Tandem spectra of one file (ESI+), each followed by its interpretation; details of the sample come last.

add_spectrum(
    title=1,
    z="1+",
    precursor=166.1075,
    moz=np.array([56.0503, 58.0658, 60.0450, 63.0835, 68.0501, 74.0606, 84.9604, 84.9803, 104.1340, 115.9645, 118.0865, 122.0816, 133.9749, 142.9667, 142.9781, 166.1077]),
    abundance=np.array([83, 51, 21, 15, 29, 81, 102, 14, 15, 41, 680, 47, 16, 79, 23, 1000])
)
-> The ion is C6H16NO4+. Confidence 0.93. Retention time: 8.5 min.
Peaks: 56.0503: C3H6N+; 58.0658: C3H8N+; 68.0501: C4H6N+ loss of C2H10O4; 74.0606: C3H8NO+ loss of C3H8O3; 118.0865: C5H12NO2+ loss of CH4O2; 122.0816: C4H12NO3+ loss of C2H4O; 166.1077: precursor
Ranked candidates for C6H15NO4 [M+H]+: 2-hydroxy-N,N-bis(2-hydroxyethyl)ethanamine oxide, [O-][N+](CCO)(CCO)CCO (0.48); other (0.52)

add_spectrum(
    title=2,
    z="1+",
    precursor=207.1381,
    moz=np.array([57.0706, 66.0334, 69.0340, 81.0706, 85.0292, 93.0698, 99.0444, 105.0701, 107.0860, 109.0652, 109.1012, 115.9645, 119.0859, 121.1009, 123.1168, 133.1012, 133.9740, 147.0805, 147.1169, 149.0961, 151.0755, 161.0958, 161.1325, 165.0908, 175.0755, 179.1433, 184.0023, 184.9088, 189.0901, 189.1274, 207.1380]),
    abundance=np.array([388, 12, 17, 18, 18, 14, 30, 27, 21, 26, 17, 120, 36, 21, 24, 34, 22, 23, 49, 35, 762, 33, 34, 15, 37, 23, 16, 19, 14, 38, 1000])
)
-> The ion is C13H19O2+. Confidence 1.00. Retention time: 8.6 min.
Peaks: 57.0706: C4H9+; 119.0859: C9H11+ loss of C4H8O2; 133.1012: C10H13+ loss of C3H6O2; 147.1169: C11H15+ loss of C2H4O2; 149.0961: C10H13O+ loss of C3H6O; 151.0755: C9H11O2+ loss of C4H8; 161.0958: C11H13O+ loss of C2H6O; 161.1325: C12H17+ loss of CH2O2; 189.1274: C13H17O+ loss of H2O; 207.1380: precursor

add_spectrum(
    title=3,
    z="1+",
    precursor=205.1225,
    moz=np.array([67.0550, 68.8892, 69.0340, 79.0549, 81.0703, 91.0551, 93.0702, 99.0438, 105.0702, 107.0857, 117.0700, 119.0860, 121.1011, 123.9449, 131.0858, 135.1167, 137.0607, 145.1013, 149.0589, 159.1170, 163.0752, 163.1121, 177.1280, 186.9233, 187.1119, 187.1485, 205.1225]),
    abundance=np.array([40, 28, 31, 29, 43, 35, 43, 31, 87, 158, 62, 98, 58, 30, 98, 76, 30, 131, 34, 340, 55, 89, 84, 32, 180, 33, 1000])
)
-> The ion is C13H17O2+. Confidence 1.00. Retention time: 8.7 min.
Peaks: 67.0550: C5H7+; 69.0340: C4H5O+; 79.0549: C6H7+; 81.0703: C6H9+; 91.0551: C7H7+; 93.0702: C7H9+; 99.0438: C5H7O2+; 105.0702: C8H9+; 107.0857: C8H11+ loss of C5H6O2; 117.0700: C9H9+ loss of C4H8O2; 119.0860: C9H11+ loss of C4H6O2; 121.1011: C9H13+ loss of C4H4O2; 131.0858: C10H11+ loss of C3H6O2; 135.1167: C10H15+ loss of C3H2O2; 137.0607: C8H9O2+ loss of C5H8; 145.1013: C11H13+ loss of C2H4O2; 159.1170: C12H15+ loss of CH2O2; 163.0752: C10H11O2+ loss of C3H6; 163.1121: C11H15O+ loss of C2H2O; 177.1280: C12H17O+ loss of CO; 187.1119: C13H15O+ loss of H2O; 205.1225: precursor

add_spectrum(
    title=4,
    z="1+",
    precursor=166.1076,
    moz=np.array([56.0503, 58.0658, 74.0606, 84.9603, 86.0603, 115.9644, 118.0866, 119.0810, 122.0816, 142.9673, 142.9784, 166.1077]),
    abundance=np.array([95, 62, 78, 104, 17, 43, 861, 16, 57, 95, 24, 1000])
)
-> The ion is C6H16NO4+. Confidence 0.93. Retention time: 8.7 min.
Peaks: 56.0503: C3H6N+; 58.0658: C3H8N+; 74.0606: C3H8NO+ loss of C3H8O3; 118.0866: C5H12NO2+ loss of CH4O2; 122.0816: C4H12NO3+ loss of C2H4O; 166.1077: precursor
Ranked candidates for C6H15NO4 [M+H]+: 2-hydroxy-N,N-bis(2-hydroxyethyl)ethanamine oxide, [O-][N+](CCO)(CCO)CCO (0.48); other (0.52)

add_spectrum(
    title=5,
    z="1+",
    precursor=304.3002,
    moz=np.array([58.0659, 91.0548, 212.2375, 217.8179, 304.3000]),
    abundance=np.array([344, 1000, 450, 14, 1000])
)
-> Benzododecinium, CCCCCCCCCCCC[N+](C)(C)Cc1ccccc1 or a close isomer (C21H38N, [M]+). Likely class: Benzene and substituted derivatives. Confidence 0.97. Retention time: 8.8 min.
Peaks: 58.0659: C3H8N+; 91.0548: C7H7+; 212.2375: C14H30N+ loss of C7H8; 304.3000: precursor
Ranked candidates for C21H38N [M]+: Benzododecinium, CCCCCCCCCCCC[N+](C)(C)Cc1ccccc1 (0.97); other (0.03)

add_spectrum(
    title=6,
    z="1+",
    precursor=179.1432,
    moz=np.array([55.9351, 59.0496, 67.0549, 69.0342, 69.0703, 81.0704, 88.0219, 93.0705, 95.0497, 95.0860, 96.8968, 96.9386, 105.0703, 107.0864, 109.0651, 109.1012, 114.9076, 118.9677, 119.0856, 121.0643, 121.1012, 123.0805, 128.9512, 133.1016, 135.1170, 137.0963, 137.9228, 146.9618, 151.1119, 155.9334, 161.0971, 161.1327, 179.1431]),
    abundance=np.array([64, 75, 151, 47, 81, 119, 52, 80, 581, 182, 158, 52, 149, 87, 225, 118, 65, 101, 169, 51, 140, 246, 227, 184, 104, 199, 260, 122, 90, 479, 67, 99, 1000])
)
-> The ion is C12H19O+. Confidence 1.00. Retention time: 8.9 min.
Peaks: 59.0496: C3H7O+; 67.0549: C5H7+; 69.0342: C4H5O+; 69.0703: C5H9+; 81.0704: C6H9+ loss of C6H10O; 93.0705: C7H9+ loss of C5H10O; 95.0497: C6H7O+ loss of C6H12; 95.0860: C7H11+ loss of C5H8O; 105.0703: C8H9+ loss of C4H10O; 107.0864: C8H11+ loss of C4H8O; 109.0651: C7H9O+ loss of C5H10; 109.1012: C8H13+ loss of C4H6O; 119.0856: C9H11+ loss of C3H8O; 121.0643: C8H9O+ loss of C4H10; 121.1012: C9H13+ loss of C3H6O; 123.0805: C8H11O+ loss of C4H8; 133.1016: C10H13+ loss of C2H6O; 135.1170: C10H15+ loss of C2H4O; 137.0963: C9H13O+ loss of C3H6; 151.1119: C10H15O+ loss of C2H4; 161.1327: C12H17+ loss of H2O; 179.1431: precursor

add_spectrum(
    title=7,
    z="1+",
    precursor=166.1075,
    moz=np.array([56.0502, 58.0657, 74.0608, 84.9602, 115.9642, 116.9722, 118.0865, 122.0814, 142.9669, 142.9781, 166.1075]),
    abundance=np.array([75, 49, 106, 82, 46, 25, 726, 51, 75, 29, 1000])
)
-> The ion is C6H16NO4+. Confidence 0.93. Retention time: 8.9 min.
Peaks: 56.0502: C3H6N+; 58.0657: C3H8N+; 74.0608: C3H8NO+ loss of C3H8O3; 118.0865: C5H12NO2+ loss of CH4O2; 122.0814: C4H12NO3+ loss of C2H4O; 166.1075: precursor
Ranked candidates for C6H15NO4 [M+H]+: 2-hydroxy-N,N-bis(2-hydroxyethyl)ethanamine oxide, [O-][N+](CCO)(CCO)CCO (0.48); other (0.52)

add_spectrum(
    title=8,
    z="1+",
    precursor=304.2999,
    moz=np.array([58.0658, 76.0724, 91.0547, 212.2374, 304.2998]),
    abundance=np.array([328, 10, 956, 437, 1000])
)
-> Benzododecinium, CCCCCCCCCCCC[N+](C)(C)Cc1ccccc1 or a close isomer (C21H38N, [M]+). Confidence 0.97. Retention time: 8.9 min.
Peaks: 58.0658: C3H8N+; 91.0547: C7H7+; 212.2374: C14H30N+ loss of C7H8; 304.2998: precursor
Ranked candidates for C21H38N [M]+: Benzododecinium, CCCCCCCCCCCC[N+](C)(C)Cc1ccccc1 (0.97); other (0.03)

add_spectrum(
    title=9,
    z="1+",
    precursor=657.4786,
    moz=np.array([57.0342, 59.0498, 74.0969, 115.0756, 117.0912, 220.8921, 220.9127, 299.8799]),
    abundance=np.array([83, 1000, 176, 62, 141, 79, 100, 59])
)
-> Best structure, with high confidence: PPG (11), CC(O)COC(C)COC(C)COC(C)COC(C)COC(C)COC(C)COC(C)COC(C)COC(C)COC(C)CO (C33H68O12, [M+H]+). Likely class: Organooxygen compounds. Confidence 0.95. Retention time: 9.0 min.
Peaks: 57.0342: C3H5O+; 59.0498: C3H7O+; 115.0756: C6H11O2+; 117.0912: C6H13O2+
Ranked candidates for C33H68O12 [M+H]+: PPG (11), CC(O)COC(C)COC(C)COC(C)COC(C)COC(C)COC(C)COC(C)COC(C)COC(C)COC(C)CO (0.95); other (0.05)

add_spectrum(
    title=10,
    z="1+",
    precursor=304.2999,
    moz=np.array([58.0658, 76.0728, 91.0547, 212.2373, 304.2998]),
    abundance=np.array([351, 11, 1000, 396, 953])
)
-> Benzododecinium, CCCCCCCCCCCC[N+](C)(C)Cc1ccccc1 or a close isomer (C21H38N, [M]+). Likely class: Benzene and substituted derivatives. Confidence 0.97. Retention time: 9.0 min.
Peaks: 58.0658: C3H8N+; 91.0547: C7H7+; 212.2373: C14H30N+ loss of C7H8; 304.2998: precursor
Ranked candidates for C21H38N [M]+: Benzododecinium, CCCCCCCCCCCC[N+](C)(C)Cc1ccccc1 (0.97); other (0.03)

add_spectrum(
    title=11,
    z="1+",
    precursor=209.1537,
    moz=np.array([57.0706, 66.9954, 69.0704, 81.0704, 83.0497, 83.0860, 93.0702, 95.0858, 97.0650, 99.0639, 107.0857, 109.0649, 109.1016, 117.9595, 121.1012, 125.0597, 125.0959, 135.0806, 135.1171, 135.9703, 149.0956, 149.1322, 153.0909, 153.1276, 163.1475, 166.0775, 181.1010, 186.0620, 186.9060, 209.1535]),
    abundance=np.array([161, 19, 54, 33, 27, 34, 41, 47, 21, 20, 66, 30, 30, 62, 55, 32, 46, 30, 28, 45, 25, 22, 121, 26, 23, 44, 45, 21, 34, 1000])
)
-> The ion is C13H21O2+. Confidence 1.00. Retention time: 9.0 min.
Peaks: 57.0706: C4H9+; 69.0704: C5H9+; 81.0704: C6H9+; 83.0497: C5H7O+; 83.0860: C6H11+; 93.0702: C7H9+; 95.0858: C7H11+; 97.0650: C6H9O+; 107.0857: C8H11+; 109.0649: C7H9O+; 109.1016: C8H13+; 121.1012: C9H13+ loss of C4H8O2; 125.0597: C7H9O2+ loss of C6H12; 125.0959: C8H13O+ loss of C5H8O; 135.0806: C9H11O+ loss of C4H10O; 135.1171: C10H15+ loss of C3H6O2; 149.0956: C10H13O+ loss of C3H8O; 149.1322: C11H17+ loss of C2H4O2; 153.0909: C9H13O2+ loss of C4H8; 153.1276: C10H17O+ loss of C3H4O; 209.1535: precursor

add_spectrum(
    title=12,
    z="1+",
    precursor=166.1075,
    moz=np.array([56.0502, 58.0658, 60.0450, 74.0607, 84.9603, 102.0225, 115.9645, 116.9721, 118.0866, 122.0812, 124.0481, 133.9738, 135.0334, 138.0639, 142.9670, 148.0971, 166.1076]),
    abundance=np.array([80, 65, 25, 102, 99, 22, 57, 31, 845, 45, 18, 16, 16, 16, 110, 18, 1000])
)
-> The ion is C6H16NO4+. Confidence 0.93. Retention time: 9.1 min.
Peaks: 56.0502: C3H6N+; 58.0658: C3H8N+; 74.0607: C3H8NO+ loss of C3H8O3; 118.0866: C5H12NO2+ loss of CH4O2; 122.0812: C4H12NO3+ loss of C2H4O; 166.1076: precursor
Ranked candidates for C6H15NO4 [M+H]+: 2-hydroxy-N,N-bis(2-hydroxyethyl)ethanamine oxide, [O-][N+](CCO)(CCO)CCO (0.48); other (0.52)

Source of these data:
Source given for the study: environmental samples
Mass spectrometer: Q Exactive HF
Preparation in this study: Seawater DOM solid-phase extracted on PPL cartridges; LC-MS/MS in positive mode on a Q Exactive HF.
Run details: method: LC-MS/MS positive mode, Q Exactive HF; setting: incubation experiment E3; material: seawater dissolved organic matter; extract: PPL solid-phase extraction
Data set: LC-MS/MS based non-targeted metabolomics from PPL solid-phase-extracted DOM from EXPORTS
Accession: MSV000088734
